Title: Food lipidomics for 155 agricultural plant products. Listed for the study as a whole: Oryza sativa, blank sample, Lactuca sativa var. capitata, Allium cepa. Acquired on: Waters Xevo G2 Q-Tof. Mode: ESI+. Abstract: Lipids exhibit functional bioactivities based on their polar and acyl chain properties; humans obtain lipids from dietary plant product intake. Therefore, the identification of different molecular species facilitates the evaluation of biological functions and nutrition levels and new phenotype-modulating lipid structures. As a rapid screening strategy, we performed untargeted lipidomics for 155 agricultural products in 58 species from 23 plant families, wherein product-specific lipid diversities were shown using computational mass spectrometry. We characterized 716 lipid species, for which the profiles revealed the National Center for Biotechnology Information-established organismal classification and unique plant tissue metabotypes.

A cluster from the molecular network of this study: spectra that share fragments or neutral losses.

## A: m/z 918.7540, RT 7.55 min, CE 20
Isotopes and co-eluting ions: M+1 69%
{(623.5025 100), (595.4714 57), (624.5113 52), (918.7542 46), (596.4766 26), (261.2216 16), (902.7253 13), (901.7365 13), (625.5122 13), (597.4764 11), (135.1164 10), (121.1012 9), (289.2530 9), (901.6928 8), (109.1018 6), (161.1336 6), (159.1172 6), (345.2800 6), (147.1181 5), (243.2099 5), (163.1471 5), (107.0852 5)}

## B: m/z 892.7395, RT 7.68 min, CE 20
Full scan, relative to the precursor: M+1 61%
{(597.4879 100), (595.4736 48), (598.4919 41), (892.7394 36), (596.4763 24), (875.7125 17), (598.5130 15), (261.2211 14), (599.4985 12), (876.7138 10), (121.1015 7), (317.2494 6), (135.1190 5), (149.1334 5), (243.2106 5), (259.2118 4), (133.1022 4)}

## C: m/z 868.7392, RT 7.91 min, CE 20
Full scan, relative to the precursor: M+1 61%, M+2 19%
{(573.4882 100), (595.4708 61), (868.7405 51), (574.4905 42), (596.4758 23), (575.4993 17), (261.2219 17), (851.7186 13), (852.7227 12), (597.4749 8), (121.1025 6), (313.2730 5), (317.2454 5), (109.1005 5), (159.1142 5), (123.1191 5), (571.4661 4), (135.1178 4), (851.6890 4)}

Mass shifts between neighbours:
A = C +C4H2 (50.0148)
A = B +C2H2 (26.0145)

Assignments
A: Assigned ions: 902.7253 C58H96NO6+, 901.7365 C59H97O6+, 623.5025 C41H67O4+, 595.4714 C39H63O4+, 289.2530 C20H33O+, 261.2216 C18H29O+. Lipid: TG 56:9 (C59H96O6, [M+NH4]+). Only the total of carbons and double bonds is known.
C: Level 3: TG 52:6 | C55H94O6 | [M+NH4]+.
B: Assigned ions: 597.4879 C39H65O4+, 595.4736 C39H63O4+. Level 3: TG 54:8 | C57H94O6 | [M+NH4]+.
